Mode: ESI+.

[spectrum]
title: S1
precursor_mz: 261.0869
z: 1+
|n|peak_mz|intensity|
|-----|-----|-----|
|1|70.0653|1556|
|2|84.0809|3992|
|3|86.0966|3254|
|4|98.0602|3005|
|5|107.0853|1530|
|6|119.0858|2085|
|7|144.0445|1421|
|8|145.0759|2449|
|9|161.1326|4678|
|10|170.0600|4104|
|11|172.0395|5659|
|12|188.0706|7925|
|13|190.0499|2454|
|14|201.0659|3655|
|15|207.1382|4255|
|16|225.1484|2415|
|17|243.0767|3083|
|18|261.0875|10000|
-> C13H13N2O4+; most likely C13H12N2O4 as [M+H]+. No structure assigned. RT 104 s.
Structure candidates for C13H12N2O4 [M+H]+, most likely first: CC(NC(=O)C(C#N)=Cc1ccc(O)cc1)C(=O)O (in silico) 12%; O=C(O)C1Cc2c([nH]c3ccccc23)C(C(=O)O)N1 10%; 3-[(2-oxo-1H-quinoline-4-carbonyl)amino]propanoic acid, O=C(O)CCNC(=O)c1cc(=O)[nH]c2ccccc12 4%; something else 74%

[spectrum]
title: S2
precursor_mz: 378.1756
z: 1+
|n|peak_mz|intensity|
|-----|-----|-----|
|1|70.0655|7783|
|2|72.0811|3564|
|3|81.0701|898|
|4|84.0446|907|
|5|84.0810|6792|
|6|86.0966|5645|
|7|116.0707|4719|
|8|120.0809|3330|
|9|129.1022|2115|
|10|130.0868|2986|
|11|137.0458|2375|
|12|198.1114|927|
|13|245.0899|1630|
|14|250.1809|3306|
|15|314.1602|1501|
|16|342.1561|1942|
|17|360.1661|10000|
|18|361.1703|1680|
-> Best ion formula, uncertain: C16H28NO9+. RT 127 s.

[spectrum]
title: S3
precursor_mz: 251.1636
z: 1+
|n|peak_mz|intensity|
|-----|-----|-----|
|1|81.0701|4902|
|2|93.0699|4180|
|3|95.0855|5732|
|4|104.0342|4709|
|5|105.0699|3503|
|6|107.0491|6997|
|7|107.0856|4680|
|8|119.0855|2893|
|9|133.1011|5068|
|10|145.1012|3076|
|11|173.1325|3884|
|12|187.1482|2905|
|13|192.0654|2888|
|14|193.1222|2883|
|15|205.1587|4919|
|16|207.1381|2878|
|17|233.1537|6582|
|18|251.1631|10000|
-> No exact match. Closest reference: 5-hydroxyculmorin, CC1(C)C(O)CCC2(C)C3C(O)CC2(C)C(O)C31 ([M+H-H2O]+ 237.1849), shifted by +13.9793 (+O -H2). That gives C15H23O3+. The link is tentative. RT 117 s.

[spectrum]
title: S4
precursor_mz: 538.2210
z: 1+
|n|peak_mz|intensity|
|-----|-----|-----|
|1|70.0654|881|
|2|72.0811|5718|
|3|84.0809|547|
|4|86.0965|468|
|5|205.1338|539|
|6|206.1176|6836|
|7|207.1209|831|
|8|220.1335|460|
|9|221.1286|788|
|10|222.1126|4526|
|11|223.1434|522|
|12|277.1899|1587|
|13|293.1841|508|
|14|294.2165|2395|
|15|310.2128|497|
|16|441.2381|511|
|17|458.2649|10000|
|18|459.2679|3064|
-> C25H36N3O8S+; most likely C25H35N3O8S as [M+H]+. No structure assigned. RT 125 s.

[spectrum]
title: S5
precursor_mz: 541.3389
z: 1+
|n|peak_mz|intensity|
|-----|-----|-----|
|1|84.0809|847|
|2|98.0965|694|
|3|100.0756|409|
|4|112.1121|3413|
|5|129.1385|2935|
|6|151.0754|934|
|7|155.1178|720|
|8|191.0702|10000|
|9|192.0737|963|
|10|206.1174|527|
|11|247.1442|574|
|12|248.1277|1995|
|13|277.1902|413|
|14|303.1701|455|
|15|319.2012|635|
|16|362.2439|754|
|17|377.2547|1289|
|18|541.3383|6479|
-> C30H45N4O5+; most likely C30H44N4O5 as [M+H]+. No structure assigned. RT 121 s.

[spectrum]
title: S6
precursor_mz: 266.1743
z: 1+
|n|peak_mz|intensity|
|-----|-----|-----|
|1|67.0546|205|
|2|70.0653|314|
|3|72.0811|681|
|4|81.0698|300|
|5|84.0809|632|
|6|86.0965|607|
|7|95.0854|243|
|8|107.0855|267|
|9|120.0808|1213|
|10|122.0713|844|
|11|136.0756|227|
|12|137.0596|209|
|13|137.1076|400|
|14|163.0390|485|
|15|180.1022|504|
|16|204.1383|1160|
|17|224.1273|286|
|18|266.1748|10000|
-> The ion is C15H24NO3+. RT 114 s.

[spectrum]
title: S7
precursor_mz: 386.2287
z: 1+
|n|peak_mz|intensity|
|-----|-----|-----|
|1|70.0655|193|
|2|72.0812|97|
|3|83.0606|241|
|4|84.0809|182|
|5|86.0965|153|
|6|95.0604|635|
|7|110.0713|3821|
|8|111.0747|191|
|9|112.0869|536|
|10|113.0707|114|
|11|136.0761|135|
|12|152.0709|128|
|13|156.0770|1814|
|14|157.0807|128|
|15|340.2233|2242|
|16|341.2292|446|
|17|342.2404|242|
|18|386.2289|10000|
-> Level 3: related to the [M+H]+ ion of a known compound, CCCCCC(C)NC(Cc1cnc[nH]1)C(=O)O, with +C5H8O4 (+132.0423 Da). Formula C18H31N3O6, [M+H]+. Treat the relationship as a lead only. RT 94 s.

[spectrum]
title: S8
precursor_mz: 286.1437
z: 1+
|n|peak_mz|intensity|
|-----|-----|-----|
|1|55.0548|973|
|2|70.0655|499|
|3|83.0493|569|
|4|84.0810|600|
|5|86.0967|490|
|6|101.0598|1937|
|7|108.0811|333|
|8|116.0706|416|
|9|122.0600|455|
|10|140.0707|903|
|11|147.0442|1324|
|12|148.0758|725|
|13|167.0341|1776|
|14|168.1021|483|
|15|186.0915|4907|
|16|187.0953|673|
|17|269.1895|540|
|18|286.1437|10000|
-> The ion is C17H20NO3+. RT 111 s.

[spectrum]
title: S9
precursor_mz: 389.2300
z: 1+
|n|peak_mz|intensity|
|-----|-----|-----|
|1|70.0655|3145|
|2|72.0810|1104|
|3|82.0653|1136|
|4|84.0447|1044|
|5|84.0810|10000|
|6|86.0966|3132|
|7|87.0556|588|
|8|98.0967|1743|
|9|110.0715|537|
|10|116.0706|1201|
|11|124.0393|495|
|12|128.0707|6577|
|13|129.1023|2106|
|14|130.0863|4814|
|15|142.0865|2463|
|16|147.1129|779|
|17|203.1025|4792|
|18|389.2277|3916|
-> C18H33N2O7+; most likely C18H32N2O7 as [M+H]+. No structure assigned. RT 99 s.

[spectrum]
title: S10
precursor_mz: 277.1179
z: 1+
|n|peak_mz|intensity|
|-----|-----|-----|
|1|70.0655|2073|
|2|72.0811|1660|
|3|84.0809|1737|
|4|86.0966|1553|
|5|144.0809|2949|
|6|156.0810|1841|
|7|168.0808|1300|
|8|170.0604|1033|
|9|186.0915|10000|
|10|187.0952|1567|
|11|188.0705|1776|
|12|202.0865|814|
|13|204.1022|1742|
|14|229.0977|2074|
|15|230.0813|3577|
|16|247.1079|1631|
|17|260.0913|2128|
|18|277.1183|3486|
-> C14H17N2O4+; most likely C14H16N2O4 as [M+H]+. No structure assigned. RT 101 s.

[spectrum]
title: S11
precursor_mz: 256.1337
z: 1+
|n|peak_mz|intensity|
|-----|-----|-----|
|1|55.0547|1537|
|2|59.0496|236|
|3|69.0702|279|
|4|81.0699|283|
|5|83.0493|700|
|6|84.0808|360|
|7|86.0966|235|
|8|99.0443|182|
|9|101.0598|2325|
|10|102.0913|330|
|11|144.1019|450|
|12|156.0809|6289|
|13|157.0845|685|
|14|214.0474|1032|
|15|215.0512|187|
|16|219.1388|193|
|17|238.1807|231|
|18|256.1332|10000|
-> C16H18NO2+; most likely C16H18NO2 as [M]+. No structure assigned. Class: Pyridines and derivatives. RT 120 s.
Structure candidates for C16H18NO2 [M]+, most likely first: O=C(O)CCCC[n+]1ccc(-c2ccccc2)cc1 (in silico) 20%; something else 80%

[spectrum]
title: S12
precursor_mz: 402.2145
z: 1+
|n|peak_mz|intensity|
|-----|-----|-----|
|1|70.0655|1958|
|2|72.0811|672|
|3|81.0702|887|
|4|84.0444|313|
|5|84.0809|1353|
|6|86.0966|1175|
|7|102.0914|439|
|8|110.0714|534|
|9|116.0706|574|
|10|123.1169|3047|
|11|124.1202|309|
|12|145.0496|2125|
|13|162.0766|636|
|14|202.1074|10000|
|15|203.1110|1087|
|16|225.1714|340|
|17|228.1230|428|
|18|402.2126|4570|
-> C19H32NO8+; most likely C19H31NO8 as [M+H]+. No structure assigned. Class: Carboxylic acids and derivatives. RT 102 s.
Structure candidates for C19H31NO8 [M+H]+, most likely first: CC1(C)CC(OC(=O)CCC(=O)O)CC(C)(C)N1CCOC(=O)CCC(=O)O (in silico) 22%; something else 78%

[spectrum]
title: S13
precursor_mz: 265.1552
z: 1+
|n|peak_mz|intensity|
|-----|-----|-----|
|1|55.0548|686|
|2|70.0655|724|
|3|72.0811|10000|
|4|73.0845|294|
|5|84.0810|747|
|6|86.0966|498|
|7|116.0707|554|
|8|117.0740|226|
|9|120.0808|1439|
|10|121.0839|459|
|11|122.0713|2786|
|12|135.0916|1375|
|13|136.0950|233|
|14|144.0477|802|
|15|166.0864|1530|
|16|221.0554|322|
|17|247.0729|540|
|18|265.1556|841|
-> Formula C14H20N2O3, ion [M+H]+. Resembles Valylphenylalanine (CC(C)C(N)C(=O)NC(Cc1ccccc1)C(=O)O) but not peak for peak; possibly an isomer. RT 104 s.

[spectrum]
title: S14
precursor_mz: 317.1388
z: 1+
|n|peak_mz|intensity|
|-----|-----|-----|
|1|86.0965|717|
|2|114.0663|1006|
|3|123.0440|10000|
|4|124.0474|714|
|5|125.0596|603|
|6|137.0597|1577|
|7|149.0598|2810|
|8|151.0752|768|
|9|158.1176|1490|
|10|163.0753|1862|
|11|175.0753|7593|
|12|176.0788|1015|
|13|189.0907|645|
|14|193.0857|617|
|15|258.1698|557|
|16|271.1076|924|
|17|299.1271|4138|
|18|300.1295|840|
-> The ion is C18H21O5+. RT 123 s.

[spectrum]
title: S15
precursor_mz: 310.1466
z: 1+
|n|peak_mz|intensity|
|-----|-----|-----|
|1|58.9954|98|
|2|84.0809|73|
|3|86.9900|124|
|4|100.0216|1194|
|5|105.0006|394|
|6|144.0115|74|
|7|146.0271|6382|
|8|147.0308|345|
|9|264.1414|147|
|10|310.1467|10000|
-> Best formula C16H23NO3S as [M+H]+; not identified further. RT 101 s.

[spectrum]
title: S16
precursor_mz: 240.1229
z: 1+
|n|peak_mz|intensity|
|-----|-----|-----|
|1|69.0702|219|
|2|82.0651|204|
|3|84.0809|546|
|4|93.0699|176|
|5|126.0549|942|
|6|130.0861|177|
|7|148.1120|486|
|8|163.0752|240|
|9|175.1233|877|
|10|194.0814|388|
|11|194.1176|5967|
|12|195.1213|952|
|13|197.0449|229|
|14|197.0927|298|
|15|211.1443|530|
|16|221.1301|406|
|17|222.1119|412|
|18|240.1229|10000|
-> C12H18NO4+; most likely C12H17NO4 as [M+H]+. No structure assigned. Class: Carboxylic acids and derivatives. RT 115 s.

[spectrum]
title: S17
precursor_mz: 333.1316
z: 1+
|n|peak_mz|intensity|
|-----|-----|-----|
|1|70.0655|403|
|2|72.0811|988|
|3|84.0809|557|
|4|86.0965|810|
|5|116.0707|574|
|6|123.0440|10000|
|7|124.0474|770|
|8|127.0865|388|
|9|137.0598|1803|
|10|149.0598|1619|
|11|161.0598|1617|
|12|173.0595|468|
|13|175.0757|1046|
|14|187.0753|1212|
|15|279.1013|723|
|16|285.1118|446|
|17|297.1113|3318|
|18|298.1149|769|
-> C18H21O6+; most likely C18H20O6 as [M+H]+. No structure assigned. RT 117 s.

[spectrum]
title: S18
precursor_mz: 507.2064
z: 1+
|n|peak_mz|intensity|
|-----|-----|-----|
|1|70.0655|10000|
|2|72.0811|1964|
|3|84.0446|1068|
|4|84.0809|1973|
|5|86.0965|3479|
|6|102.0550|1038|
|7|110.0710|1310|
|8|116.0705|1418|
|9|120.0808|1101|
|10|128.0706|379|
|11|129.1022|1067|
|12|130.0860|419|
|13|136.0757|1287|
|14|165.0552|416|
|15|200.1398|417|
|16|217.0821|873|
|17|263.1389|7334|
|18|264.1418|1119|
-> The ion is C23H31N4O9+. RT 126 s.

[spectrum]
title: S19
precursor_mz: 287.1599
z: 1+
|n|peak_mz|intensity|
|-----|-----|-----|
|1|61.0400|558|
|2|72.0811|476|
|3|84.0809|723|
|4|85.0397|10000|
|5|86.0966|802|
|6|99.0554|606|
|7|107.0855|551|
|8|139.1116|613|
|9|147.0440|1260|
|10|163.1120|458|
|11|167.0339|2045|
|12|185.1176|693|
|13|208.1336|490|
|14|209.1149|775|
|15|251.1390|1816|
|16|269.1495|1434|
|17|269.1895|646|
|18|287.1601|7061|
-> Best ion formula, uncertain: C13H23N2O5+. RT 126 s.

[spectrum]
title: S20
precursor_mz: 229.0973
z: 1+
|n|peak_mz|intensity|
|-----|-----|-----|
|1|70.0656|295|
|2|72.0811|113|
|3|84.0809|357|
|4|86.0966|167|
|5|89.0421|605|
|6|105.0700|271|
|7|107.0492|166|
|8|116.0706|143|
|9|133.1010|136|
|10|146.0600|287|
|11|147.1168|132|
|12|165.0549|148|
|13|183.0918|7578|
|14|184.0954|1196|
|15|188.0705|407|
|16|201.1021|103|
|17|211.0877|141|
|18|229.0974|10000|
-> Best ion formula, uncertain: C13H13N2O2+. RT 112 s.

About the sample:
Organism: Mus musculus
Mass spectrometer: Q Exactive
Study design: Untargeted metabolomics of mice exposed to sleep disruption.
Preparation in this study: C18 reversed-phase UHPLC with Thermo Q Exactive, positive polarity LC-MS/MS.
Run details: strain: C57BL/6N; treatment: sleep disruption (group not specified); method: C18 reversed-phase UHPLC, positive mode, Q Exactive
Data set: ONR MouseStudy
